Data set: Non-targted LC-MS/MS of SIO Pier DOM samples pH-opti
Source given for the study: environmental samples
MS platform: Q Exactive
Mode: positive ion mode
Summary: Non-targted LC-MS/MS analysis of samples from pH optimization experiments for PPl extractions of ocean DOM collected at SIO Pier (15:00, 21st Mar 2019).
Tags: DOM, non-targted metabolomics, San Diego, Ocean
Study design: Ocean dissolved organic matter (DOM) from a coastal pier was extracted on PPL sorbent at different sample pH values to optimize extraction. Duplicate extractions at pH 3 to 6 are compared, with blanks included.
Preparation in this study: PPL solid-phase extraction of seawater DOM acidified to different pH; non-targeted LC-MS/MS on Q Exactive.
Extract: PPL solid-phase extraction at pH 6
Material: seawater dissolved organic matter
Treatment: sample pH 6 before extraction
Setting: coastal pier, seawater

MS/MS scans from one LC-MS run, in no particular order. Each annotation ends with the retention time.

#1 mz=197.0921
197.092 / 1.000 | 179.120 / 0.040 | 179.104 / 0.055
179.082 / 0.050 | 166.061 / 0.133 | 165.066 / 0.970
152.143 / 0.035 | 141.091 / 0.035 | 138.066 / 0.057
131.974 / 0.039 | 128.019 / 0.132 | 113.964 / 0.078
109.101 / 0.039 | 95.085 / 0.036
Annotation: Composition C9H13N2O3+; not identified further. May be an in-source fragment. Elutes at 1.51 min.
Fragment ions: 109.101 = C8H13+; 165.066 = C8H9N2O2+; 179.082 = C9H11N2O2+; 197.092 = precursor

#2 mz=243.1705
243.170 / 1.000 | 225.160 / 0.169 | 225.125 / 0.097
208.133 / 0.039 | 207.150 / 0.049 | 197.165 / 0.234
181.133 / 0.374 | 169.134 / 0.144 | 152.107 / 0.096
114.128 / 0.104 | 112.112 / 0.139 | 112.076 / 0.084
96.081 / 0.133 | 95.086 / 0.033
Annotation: Composition C12H23N2O3+; not identified further. Elutes at 1.25 min.
Fragment ions: 95.086 = C7H11+; 96.081 = C6H10N+; 112.076 = C6H10NO+; 112.112 = C7H14N+; 114.128 = C7H16N+; 152.107 = C9H14NO+; 169.134 = C9H17N2O+; 181.133 = C10H17N2O+; 197.165 = C11H21N2O+; 207.150 = C12H19N2O+; 208.133 = C12H18NO2+; 225.160 = C12H21N2O2+; 243.170 = precursor

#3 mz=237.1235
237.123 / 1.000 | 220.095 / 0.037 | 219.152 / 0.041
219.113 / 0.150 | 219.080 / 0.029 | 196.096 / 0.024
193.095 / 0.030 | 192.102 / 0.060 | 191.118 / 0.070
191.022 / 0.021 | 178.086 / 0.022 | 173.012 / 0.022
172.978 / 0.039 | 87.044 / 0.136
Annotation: Composition C12H17N2O3+; not identified further. Elutes at 2.30 min.
Fragment ions: 87.044 = C4H7O2+; 178.086 = C10H12NO2+; 191.118 = C11H15N2O+; 192.102 = C11H14NO2+; 196.096 = C10H14NO3+; 219.113 = C12H15N2O2+; 237.123 = precursor

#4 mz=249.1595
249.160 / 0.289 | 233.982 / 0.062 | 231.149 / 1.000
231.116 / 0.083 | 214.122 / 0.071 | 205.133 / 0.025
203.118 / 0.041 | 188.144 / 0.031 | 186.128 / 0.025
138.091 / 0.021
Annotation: Ion C14H21N2O2+, likely [M+H]+ of C14H20N2O2; structure open. Elutes at 2.45 min.
Fragment ions: 203.118 = C12H15N2O+; 214.122 = C14H16NO+; 231.149 = C14H19N2O+; 249.160 = precursor

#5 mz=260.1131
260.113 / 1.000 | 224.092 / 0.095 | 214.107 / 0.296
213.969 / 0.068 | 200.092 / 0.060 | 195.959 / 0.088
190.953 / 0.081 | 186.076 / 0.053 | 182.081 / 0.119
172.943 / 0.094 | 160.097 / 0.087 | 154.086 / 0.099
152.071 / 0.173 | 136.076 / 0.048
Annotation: Ion C11H18NO6+, likely [M+H]+ of C11H17NO6; structure open. Class: Carboxylic acids and derivatives. Elutes at 1.11 min.
Fragment ions: 136.076 = C8H10NO+; 152.071 = C8H10NO2+; 154.086 = C8H12NO2+; 160.097 = C7H14NO3+; 182.081 = C9H12NO3+; 186.076 = C8H12NO4+; 200.092 = C9H14NO4+; 214.107 = C10H16NO4+; 224.092 = C11H14NO4+; 260.113 = precursor

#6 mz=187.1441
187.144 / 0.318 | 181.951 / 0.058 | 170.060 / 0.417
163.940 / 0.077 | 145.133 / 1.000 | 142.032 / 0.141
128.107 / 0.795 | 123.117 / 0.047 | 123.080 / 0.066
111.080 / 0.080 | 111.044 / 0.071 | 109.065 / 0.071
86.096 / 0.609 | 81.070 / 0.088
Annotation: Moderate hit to N-(5-acetamidopentyl)acetamide, CC(=O)NCCCCCNC(C)=O; C9H18N2O2 as [M+H]+. The formula is firmer than the structure. Class: Carboxylic acids and derivatives. Elutes at 2.22 min.
Fragment ions: 86.096 = C5H12N+; 128.107 = C7H14NO+; 145.133 = C7H17N2O+; 187.144 = precursor

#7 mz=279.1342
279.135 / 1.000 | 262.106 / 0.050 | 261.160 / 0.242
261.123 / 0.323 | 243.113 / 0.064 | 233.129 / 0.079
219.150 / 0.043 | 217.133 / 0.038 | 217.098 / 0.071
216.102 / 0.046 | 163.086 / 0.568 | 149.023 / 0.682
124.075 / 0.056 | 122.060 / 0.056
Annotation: Composition C14H19N2O4+; not identified further. Elutes at 2.73 min.
Fragment ions: 122.060 = C7H8NO+; 124.075 = C7H10NO+; 149.023 = C8H5O3+; 163.086 = C9H11N2O+; 216.102 = C13H14NO2+; 217.098 = C12H13N2O2+; 217.133 = C13H17N2O+; 233.129 = C13H17N2O2+; 243.113 = C14H15N2O2+; 261.123 = C14H17N2O3+; 279.135 = precursor

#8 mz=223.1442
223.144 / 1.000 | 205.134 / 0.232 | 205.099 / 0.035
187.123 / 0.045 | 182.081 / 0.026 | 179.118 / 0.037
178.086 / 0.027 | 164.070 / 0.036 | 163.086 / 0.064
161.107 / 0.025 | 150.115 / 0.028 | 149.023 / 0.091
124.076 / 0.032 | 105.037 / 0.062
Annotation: Composition C12H19N2O2+; not identified further. Elutes at 2.64 min.
Fragment ions: 124.076 = C7H10NO+; 150.115 = C9H14N2+•; 161.107 = C10H13N2+; 163.086 = C9H11N2O+; 164.070 = C9H10NO2+; 178.086 = C10H12NO2+; 179.118 = C10H15N2O+; 187.123 = C12H15N2+; 205.134 = C12H17N2O+; 223.144 = precursor

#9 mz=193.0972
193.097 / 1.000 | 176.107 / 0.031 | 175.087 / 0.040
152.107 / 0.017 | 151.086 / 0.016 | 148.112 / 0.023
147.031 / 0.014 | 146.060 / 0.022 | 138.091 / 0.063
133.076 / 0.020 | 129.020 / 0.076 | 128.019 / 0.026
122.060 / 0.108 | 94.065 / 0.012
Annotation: Composition C10H13N2O2+; not identified further. Elutes at 1.01 min.
Fragment ions: 94.065 = C6H8N+; 122.060 = C7H8NO+; 133.076 = C8H9N2+; 138.091 = C8H12NO+; 146.060 = C9H8NO+; 147.031 = C8H5NO2+•; 151.086 = C8H11N2O+; 175.087 = C10H11N2O+; 193.097 = precursor

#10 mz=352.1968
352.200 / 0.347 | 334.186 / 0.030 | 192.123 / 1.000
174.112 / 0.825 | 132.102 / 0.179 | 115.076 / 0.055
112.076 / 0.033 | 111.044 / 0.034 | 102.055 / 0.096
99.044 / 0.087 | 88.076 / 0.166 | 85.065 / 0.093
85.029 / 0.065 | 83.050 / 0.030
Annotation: Composition C15H30NO8+; not identified further. Class: Organooxygen compounds. Elutes at 1.82 min.
Fragment ions: 85.029 = C4H5O2+; 85.065 = C5H9O+; 88.076 = C4H10NO+; 99.044 = C5H7O2+; 102.055 = C4H8NO2+; 115.076 = C6H11O2+; 132.102 = C6H14NO2+; 174.112 = C8H16NO3+; 192.123 = C8H18NO4+; 352.200 = precursor

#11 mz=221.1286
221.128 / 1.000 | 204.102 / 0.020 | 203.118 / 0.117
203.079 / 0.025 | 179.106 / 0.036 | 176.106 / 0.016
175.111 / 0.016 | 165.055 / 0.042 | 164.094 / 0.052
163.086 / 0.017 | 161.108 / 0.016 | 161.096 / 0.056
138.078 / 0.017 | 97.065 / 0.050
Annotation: Composition C12H17N2O2+; not identified further. Elutes at 2.55 min.
Fragment ions: 97.065 = C6H9O+; 138.078 = C7H10N2O+•; 161.096 = C11H13O+; 161.108 = C10H13N2+; 163.086 = C9H11N2O+; 164.094 = C9H12N2O+•; 176.106 = C11H14NO+; 179.106 = C11H15O2+; 203.118 = C12H15N2O+; 204.102 = C12H14NO2+; 221.128 = precursor

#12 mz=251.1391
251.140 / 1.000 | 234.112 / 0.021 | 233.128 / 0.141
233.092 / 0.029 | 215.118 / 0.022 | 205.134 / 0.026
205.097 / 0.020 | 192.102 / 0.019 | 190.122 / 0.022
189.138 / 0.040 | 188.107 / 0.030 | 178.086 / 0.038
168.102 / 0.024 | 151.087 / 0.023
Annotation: Composition C13H19N2O3+; not identified further. Elutes at 2.27 min.
Fragment ions: 151.087 = C8H11N2O+; 168.102 = C9H14NO2+; 178.086 = C10H12NO2+; 188.107 = C12H14NO+; 189.138 = C12H17N2+; 190.122 = C12H16NO+; 192.102 = C11H14NO2+; 205.097 = C11H13N2O2+; 205.134 = C12H17N2O+; 215.118 = C13H15N2O+; 233.128 = C13H17N2O2+; 234.112 = C13H16NO3+; 251.140 = precursor

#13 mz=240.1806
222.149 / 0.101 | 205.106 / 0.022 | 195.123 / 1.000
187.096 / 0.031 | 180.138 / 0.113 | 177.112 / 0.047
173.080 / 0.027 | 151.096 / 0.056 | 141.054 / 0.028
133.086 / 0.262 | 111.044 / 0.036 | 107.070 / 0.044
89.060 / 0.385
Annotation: Ion C10H26NO5+, likely [M+NH4]+ of C10H22O5; structure open. Elutes at 1.88 min.
Fragment ions: 89.060 = C4H9O2+; 107.070 = C4H11O3+; 151.096 = C6H15O4+; 177.112 = C8H17O4+; 195.123 = C8H19O5+
Possible structures for C10H22O5 [M+NH4]+ (probability): 3,6,9,12-Tetraoxatetradecan-1-ol, CCOCCOCCOCCOCCO (43%); something else (57%)

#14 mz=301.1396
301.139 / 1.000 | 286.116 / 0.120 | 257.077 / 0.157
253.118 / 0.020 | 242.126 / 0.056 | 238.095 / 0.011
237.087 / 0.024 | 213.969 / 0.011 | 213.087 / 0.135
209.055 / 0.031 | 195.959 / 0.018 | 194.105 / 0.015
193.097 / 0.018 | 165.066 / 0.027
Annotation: Ion C13H21N2O6+, likely [M+H]+ of C13H20N2O6; structure open. Class: Carboxylic acids and derivatives. Elutes at 0.97 min.
Fragment ions: 165.066 = C8H9N2O2+; 193.097 = C10H13N2O2+; 213.087 = C9H13N2O4+; 237.087 = C11H13N2O4+; 242.126 = C11H18N2O4+•; 253.118 = C12H17N2O4+; 257.077 = C10H13N2O6+; 286.116 = C12H18N2O6+•; 301.139 = precursor

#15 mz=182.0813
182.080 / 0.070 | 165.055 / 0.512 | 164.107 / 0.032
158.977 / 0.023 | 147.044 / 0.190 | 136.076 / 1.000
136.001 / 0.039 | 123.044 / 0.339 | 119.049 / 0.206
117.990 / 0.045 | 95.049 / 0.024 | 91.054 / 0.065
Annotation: [M+H]+ of Tyrosine (C9H11NO3); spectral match. NC(Cc1ccc(O)cc1)C(=O)O Stereochemistry is not determined. Elutes at 0.94 min.
Fragment ions: 91.054 = C7H7+; 95.049 = C6H7O+; 119.049 = C8H7O+; 123.044 = C7H7O2+; 136.076 = C8H10NO+; 147.044 = C9H7O2+; 165.055 = C9H9O3+; 182.080 = precursor

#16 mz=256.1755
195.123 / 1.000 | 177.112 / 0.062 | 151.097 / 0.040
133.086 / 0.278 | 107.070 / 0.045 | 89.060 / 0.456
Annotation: Ion C10H26NO6+, likely [M+NH4]+ of C10H22O6; structure open. Class: Organooxygen compounds. Elutes at 1.63 min.
Fragment ions: 89.060 = C4H9O2+; 107.070 = C4H11O3+; 133.086 = C6H13O3+; 177.112 = C8H17O4+; 195.123 = C8H19O5+
Possible structures for C10H22O6 [M+NH4]+ (probability): pentaethylene glycol, OCCOCCOCCOCCOCCO (18%); CC(O)OCCOCCOCCOCCO (in silico) (10%); something else (72%)

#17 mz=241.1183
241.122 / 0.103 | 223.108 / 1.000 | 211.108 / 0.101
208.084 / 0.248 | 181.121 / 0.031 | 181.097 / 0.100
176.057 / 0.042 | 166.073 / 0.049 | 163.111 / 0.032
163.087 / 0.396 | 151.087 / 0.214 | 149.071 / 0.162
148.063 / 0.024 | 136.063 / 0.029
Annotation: Ion C11H17N2O4+, likely [M+H]+ of C11H16N2O4; structure open. Elutes at 2.16 min.
Fragment ions: 149.071 = C8H9N2O+; 151.087 = C8H11N2O+; 163.087 = C9H11N2O+; 181.097 = C9H13N2O2+; 208.084 = C10H12N2O3+•; 211.108 = C10H15N2O3+; 223.108 = C11H15N2O3+

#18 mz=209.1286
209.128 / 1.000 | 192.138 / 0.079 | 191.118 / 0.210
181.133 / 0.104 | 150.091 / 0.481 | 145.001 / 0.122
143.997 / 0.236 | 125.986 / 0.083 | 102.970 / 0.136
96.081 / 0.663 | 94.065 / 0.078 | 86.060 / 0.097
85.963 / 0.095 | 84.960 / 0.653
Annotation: Composition C11H17N2O2+; not identified further. Elutes at 1.54 min.
Fragment ions: 86.060 = C4H8NO+; 94.065 = C6H8N+; 96.081 = C6H10N+; 150.091 = C9H12NO+; 181.133 = C10H17N2O+; 191.118 = C11H15N2O+; 209.128 = precursor

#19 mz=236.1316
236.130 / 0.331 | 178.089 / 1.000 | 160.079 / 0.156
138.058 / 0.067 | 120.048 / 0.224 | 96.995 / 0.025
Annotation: Formula only (level 4): C10H21NO3S, [M+H]+. Elutes at 0.86 min.
Fragment ions: 120.048 = C4H10NOS+; 138.058 = C4H12NO2S+; 160.079 = C7H14NOS+; 178.089 = C7H16NO2S+; 236.130 = precursor

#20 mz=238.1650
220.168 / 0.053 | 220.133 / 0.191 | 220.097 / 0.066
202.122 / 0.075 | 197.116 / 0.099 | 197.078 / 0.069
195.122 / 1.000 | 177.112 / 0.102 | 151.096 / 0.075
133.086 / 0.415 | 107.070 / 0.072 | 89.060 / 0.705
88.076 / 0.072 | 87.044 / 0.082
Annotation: Composition C10H24NO5+; not identified further. Elutes at 1.72 min.
Fragment ions: 87.044 = C4H7O2+; 88.076 = C4H10NO+; 89.060 = C4H9O2+; 107.070 = C4H11O3+; 133.086 = C6H13O3+; 151.096 = C6H15O4+; 177.112 = C8H17O4+; 195.122 = C8H19O5+

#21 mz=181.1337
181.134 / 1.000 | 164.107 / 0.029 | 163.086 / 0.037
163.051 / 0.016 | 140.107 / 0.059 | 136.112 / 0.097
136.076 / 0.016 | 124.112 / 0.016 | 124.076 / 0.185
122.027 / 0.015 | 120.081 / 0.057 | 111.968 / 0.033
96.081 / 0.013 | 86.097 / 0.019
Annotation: Composition C10H17N2O+; not identified further. Elutes at 0.88 min.
Fragment ions: 86.097 = C5H12N+; 96.081 = C6H10N+; 120.081 = C8H10N+; 124.076 = C7H10NO+; 124.112 = C8H14N+; 136.076 = C8H10NO+; 136.112 = C9H14N+; 140.107 = C8H14NO+; 164.107 = C10H14NO+; 181.134 = precursor

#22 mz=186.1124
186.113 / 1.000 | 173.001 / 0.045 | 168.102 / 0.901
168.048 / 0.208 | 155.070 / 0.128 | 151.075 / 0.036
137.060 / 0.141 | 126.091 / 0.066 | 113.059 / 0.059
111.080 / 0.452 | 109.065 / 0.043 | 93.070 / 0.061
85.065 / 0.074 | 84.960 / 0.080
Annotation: Composition C9H16NO3+; not identified further. Elutes at 2.36 min.
Fragment ions: 85.065 = C5H9O+; 93.070 = C7H9+; 109.065 = C7H9O+; 111.080 = C7H11O+; 113.059 = C6H9O2+; 126.091 = C7H12NO+; 137.060 = C8H9O2+; 155.070 = C8H11O3+; 168.102 = C9H14NO2+; 186.113 = precursor

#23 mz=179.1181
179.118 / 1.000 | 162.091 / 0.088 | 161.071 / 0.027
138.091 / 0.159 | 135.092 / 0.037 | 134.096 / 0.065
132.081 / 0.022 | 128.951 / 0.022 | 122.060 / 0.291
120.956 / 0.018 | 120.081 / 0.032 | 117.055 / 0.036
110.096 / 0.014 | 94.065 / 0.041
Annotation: Composition C10H15N2O+; not identified further. Elutes at 0.89 min.
Fragment ions: 94.065 = C6H8N+; 110.096 = C7H12N+; 120.081 = C8H10N+; 122.060 = C7H8NO+; 132.081 = C9H10N+; 134.096 = C9H12N+; 135.092 = C8H11N2+; 138.091 = C8H12NO+; 162.091 = C10H12NO+; 179.118 = precursor

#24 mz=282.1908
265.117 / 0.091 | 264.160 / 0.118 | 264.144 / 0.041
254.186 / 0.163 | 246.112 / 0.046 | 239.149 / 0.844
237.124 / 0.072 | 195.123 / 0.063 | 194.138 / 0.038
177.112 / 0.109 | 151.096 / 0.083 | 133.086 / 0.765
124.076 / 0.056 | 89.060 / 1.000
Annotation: Composition C12H28NO6+; not identified further. Elutes at 2.42 min.
Fragment ions: 89.060 = C4H9O2+; 124.076 = C7H10NO+; 133.086 = C6H13O3+; 151.096 = C6H15O4+; 177.112 = C8H17O4+; 195.123 = C8H19O5+; 239.149 = C10H23O6+

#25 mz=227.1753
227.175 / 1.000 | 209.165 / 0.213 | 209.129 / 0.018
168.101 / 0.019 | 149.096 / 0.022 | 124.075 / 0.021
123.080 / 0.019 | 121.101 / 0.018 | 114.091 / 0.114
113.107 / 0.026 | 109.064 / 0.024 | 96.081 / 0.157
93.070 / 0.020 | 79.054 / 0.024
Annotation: Composition C12H23N2O2+; not identified further. Elutes at 2.46 min.
Fragment ions: 79.054 = C6H7+; 93.070 = C7H9+; 96.081 = C6H10N+; 109.064 = C7H9O+; 113.107 = C6H13N2+; 114.091 = C6H12NO+; 121.101 = C9H13+; 123.080 = C8H11O+; 124.075 = C7H10NO+; 149.096 = C10H13O+; 168.101 = C9H14NO2+; 209.165 = C12H21N2O+; 227.175 = precursor

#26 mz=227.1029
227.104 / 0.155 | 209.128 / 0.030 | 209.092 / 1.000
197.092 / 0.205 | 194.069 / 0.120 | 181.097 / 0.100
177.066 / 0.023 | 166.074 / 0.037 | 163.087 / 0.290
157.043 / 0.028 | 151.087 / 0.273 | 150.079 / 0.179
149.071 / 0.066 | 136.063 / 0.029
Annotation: Ion C10H15N2O4+, likely [M+H]+ of C10H14N2O4; structure open. Class: Carboxylic acids and derivatives. Elutes at 1.05 min.
Fragment ions: 149.071 = C8H9N2O+; 150.079 = C8H10N2O+•; 151.087 = C8H11N2O+; 163.087 = C9H11N2O+; 181.097 = C9H13N2O2+; 194.069 = C9H10N2O3+•; 197.092 = C9H13N2O3+; 209.092 = C10H13N2O3+; 227.104 = precursor

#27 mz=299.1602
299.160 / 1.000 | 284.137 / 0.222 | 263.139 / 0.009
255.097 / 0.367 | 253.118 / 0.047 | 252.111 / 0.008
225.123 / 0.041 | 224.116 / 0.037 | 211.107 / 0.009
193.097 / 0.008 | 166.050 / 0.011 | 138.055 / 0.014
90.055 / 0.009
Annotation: Ion C14H23N2O5+, likely [M+H]+ of C14H22N2O5; structure open. Elutes at 2.22 min.
Fragment ions: 225.123 = C11H17N2O3+; 253.118 = C12H17N2O4+; 255.097 = C11H15N2O5+; 284.137 = C13H20N2O5+•; 299.160 = precursor

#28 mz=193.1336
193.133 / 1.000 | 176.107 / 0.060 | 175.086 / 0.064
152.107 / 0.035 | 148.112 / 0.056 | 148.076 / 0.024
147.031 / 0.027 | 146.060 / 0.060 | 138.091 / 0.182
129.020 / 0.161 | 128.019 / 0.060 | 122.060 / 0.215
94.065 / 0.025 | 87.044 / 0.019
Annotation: Composition C11H17N2O+; not identified further. Elutes at 0.99 min.
Fragment ions: 94.065 = C6H8N+; 122.060 = C7H8NO+; 138.091 = C8H12NO+; 148.076 = C9H10NO+; 148.112 = C10H14N+; 152.107 = C9H14NO+; 176.107 = C11H14NO+; 193.133 = precursor

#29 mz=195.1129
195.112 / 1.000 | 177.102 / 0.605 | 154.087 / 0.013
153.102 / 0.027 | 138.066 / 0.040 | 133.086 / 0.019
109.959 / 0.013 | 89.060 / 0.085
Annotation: Composition C10H15N2O2+; not identified further. Elutes at 1.20 min.
Fragment ions: 153.102 = C8H13N2O+; 177.102 = C10H13N2O+; 195.112 = precursor
Possible structures for C10H14N2O2 [M+H]+ (probability): Laccarin, CC(O)=C1C(O)=NC2C1=NCCC2C (12%); something else (88%)

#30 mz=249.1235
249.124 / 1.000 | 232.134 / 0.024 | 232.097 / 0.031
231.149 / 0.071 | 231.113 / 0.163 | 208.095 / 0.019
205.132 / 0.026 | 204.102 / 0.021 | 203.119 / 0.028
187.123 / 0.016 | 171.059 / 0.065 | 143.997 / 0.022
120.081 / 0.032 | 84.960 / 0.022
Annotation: Composition C13H17N2O3+; not identified further. Elutes at 2.72 min.
Fragment ions: 120.081 = C8H10N+; 187.123 = C12H15N2+; 203.119 = C12H15N2O+; 204.102 = C12H14NO2+; 205.132 = C12H17N2O+; 231.113 = C13H15N2O2+; 232.097 = C13H14NO3+; 249.124 = precursor

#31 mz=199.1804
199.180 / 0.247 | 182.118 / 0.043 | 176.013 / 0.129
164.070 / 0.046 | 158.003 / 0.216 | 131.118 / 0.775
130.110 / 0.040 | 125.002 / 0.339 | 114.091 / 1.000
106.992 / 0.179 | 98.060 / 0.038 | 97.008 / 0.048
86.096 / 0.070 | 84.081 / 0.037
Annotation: Ion C11H23N2O+, likely [M+H]+ of C11H22N2O; structure open. Elutes at 2.38 min.
Fragment ions: 86.096 = C5H12N+; 114.091 = C6H12NO+; 131.118 = C6H15N2O+; 199.180 = precursor
Possible structures for C11H22N2O [M+H]+ (probability): CC(=O)NCCCCNC1CCCC1 (16%); something else (84%)

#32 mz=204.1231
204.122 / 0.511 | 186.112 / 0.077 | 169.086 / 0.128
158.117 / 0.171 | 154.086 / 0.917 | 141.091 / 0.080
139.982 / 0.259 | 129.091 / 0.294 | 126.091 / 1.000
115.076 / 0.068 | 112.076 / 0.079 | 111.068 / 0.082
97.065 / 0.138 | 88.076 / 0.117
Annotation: Composition C9H18NO4+; not identified further. Elutes at 2.31 min.
Fragment ions: 88.076 = C4H10NO+; 97.065 = C6H9O+; 112.076 = C6H10NO+; 115.076 = C6H11O2+; 126.091 = C7H12NO+; 129.091 = C7H13O2+; 141.091 = C8H13O2+; 154.086 = C8H12NO2+; 158.117 = C8H16NO2+; 169.086 = C9H13O3+; 186.112 = C9H16NO3+; 204.122 = precursor
